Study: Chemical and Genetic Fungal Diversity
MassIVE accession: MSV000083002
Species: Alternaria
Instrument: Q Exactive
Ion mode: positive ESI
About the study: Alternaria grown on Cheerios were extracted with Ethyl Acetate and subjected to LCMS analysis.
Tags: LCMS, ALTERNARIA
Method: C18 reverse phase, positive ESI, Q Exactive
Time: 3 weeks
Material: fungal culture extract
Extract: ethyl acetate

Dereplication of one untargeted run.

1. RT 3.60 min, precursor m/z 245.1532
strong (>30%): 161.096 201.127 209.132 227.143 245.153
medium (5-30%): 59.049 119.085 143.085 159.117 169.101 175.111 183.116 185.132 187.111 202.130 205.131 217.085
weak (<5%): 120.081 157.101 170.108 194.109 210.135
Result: Ion formula C16H21O2+; adduct and structure open.

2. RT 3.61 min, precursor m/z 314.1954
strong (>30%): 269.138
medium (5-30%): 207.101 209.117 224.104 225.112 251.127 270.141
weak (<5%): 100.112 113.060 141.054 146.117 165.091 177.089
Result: Ion formula C16H28NO5+; adduct and structure open.

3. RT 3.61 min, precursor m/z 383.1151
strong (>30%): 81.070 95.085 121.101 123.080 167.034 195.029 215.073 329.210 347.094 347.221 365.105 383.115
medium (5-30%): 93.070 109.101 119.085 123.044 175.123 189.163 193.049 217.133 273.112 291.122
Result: C18H23O7S+; most likely C18H22O7S as [M+H]+. No structure assigned.
Chance of each structure for C18H22O7S [M+H]+: CC1CCCC(SCC(=O)O)CC(=O)c2c(O)cc(O)cc2CC(=O)O1 (in silico), p=0.09 | CC1CC(C)OC(=O)c2c(O)cc(O)cc2CSCC(=O)C(=O)C(O)C1, p=0.04 | something else, p=0.87

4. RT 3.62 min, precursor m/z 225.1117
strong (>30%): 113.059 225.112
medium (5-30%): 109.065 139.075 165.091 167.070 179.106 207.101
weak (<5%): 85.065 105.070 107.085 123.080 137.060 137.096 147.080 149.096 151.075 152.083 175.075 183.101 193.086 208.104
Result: Ion formula C12H17O4+; adduct and structure open.

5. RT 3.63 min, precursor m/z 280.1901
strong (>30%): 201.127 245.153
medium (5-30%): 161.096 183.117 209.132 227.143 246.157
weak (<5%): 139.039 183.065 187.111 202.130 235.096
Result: C16H26NO3+; most likely C16H22O3 as [M+NH4]+. No structure assigned.

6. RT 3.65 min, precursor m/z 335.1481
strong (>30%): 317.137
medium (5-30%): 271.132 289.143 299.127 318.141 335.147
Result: Fragment formulas: 317.137 C18H21O5+, 299.127 C18H19O4+, 289.143 C17H21O4+, 271.132 C17H19O3+. C18H23O6+; most likely C18H22O6 as [M+H]+. No structure assigned.
Chance of each structure for C18H22O6 [M+H]+: 6'-hydroxypestalotiopsone C, CC(O)CCCCCc1cc(=O)c2c(CC(=O)O)cc(O)cc2o1, p=0.19 | Monocillin V, CC1CC2OC2CCCCC(=O)Cc2cc(O)cc(O)c2C(=O)O1, p=0.05 | something else, p=0.76

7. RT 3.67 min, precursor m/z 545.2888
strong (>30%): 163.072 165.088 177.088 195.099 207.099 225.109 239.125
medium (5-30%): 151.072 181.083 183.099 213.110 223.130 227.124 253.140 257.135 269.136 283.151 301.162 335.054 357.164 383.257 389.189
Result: Unassigned.

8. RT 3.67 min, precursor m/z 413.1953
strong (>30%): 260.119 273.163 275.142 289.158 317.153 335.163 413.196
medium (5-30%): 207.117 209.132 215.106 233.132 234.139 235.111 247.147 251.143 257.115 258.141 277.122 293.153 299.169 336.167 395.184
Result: Ion formula probably C24H29O6+.

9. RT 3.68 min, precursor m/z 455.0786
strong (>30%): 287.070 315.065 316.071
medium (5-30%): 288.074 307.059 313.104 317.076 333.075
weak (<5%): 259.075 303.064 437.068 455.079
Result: No confident match or formula.

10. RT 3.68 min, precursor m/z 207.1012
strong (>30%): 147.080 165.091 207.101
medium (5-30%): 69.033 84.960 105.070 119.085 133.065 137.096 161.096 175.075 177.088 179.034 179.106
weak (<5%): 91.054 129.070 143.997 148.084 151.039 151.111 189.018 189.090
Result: Ion formula C12H15O3+; adduct and structure open.

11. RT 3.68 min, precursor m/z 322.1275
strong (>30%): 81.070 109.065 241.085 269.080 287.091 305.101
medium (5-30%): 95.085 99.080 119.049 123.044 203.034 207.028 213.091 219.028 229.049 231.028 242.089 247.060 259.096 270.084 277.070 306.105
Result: C16H20NO6+; most likely C16H16O6 as [M+NH4]+. No structure assigned.

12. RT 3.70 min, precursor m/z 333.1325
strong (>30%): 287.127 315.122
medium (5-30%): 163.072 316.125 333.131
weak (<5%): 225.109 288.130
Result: C18H21O6+; most likely C18H20O6 as [M+H]+. No structure assigned.

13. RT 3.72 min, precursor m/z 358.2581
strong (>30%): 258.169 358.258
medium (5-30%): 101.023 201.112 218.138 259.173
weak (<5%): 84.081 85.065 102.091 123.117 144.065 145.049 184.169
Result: C19H36NO5+; most likely C19H35NO5 as [M+H]+. No structure assigned.
Chance of each structure for C19H35NO5 [M+H]+: CCCCOC(=O)CCC(=O)OCCN1C(C)(C)CC(O)CC1(C)C (in silico), p=0.20 | CC(C)COC(=O)CCC(=O)OCCN1C(C)(C)CC(O)CC1(C)C (in silico), p=0.03 | something else, p=0.77

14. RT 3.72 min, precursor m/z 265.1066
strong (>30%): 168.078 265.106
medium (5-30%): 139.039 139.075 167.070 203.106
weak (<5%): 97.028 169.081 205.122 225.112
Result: Main product ions: 167.070 C9H11O3+, 139.075 C8H11O2+, 139.039 C7H7O3+. Ion formula C14H17O5+; adduct and structure open. Class: Pyrans.

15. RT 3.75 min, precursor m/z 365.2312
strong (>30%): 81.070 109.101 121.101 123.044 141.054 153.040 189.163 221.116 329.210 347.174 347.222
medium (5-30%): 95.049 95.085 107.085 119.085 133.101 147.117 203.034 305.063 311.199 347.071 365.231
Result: Fragments: 347.222 C21H31O4+, 329.210 C21H29O3+, 221.116 C13H17O3+, 189.163 C14H21+, 123.044 C7H7O2+, 121.101 C9H13+. C21H33O5+; most likely C21H32O5 as [M+H]+. No structure assigned.

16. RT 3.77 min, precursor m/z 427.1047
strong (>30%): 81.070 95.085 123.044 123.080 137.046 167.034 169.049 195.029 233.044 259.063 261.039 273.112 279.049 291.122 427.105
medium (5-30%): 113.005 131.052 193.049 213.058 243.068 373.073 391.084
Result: Ion formula C19H23O9S+; adduct and structure open.

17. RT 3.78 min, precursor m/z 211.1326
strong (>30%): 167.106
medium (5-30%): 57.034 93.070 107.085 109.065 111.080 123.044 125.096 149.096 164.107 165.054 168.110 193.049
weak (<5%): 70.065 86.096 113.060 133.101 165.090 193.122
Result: Ion formula C12H19O3+; adduct and structure open.

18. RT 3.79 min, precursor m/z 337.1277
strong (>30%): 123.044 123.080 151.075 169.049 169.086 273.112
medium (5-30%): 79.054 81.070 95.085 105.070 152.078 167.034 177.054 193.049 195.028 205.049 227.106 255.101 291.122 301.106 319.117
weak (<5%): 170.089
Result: Fragment formulas: 169.086 C9H13O3+, 169.049 C8H9O4+, 151.075 C9H11O2+, 123.044 C7H7O2+. C17H21O7+; most likely C17H20O7 as [M+H]+. No structure assigned.

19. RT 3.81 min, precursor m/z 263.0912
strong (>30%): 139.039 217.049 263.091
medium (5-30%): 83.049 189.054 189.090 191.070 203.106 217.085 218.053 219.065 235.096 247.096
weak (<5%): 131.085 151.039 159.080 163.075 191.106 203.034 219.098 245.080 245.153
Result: Main product ions: 217.049 C12H9O4+, 139.039 C7H7O3+. Ion formula C14H15O5+; adduct and structure open.

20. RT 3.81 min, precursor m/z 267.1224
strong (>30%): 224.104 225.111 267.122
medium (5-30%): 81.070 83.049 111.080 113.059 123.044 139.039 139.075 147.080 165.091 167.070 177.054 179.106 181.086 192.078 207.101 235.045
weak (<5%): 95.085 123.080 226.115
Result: Ion formula C14H19O5+; adduct and structure open.

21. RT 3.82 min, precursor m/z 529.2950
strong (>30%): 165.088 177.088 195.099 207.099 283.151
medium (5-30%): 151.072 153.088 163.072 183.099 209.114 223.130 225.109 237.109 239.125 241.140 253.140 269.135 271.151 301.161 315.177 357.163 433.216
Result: No annotation.

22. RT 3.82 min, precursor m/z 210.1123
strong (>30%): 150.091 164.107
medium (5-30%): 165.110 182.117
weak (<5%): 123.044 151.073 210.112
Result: Fragments: 182.117 C10H16NO2+, 164.107 C10H14NO+, 150.091 C9H12NO+. Ion formula C11H16NO3+; adduct and structure open.

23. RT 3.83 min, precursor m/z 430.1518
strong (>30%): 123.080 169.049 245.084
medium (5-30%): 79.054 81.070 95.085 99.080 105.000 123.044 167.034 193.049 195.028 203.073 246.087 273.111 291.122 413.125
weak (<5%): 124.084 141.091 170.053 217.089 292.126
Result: C19H28NO8S+; most likely C19H24O8S as [M+NH4]+. No structure assigned. Class: Macrolides and analogues.
Chance of each structure for C19H24O8S [M+NH4]+: Sumalarin C, CC1CCCC(SCC(O)C(=O)O)CC(=O)c2c(O)cc(O)cc2CC(=O)O1, p=0.30 | something else, p=0.70

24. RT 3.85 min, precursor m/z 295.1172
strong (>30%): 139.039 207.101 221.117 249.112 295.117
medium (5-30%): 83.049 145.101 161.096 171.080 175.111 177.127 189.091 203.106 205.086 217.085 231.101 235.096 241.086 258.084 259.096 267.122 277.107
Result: Fragment formulas: 259.096 C15H15O4+, 249.112 C14H17O4+, 221.117 C13H17O3+, 207.101 C12H15O3+, 189.091 C12H13O2+, 139.039 C7H7O3+. C15H19O6+; most likely C15H18O6 as [M+H]+. No structure assigned.
Chance of each structure for C15H18O6 [M+H]+: COc1cc(C(C)=CC(C)=CC(O)C(=O)O)oc(=O)c1C (in silico), p=0.05 | COc1cc(=O)oc(C(C)=CC(C)=CC(O)C(=O)O)c1C (in silico), p=0.04 | COc1cc(=O)oc(C(C)=CC2(C)CC(O)C(=O)O2)c1C (in silico), p=0.03 | something else, p=0.88

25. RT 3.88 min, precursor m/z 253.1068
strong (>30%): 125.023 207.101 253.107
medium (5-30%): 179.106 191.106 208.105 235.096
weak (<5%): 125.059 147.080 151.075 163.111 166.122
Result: Ion formula C13H17O5+; adduct and structure open.
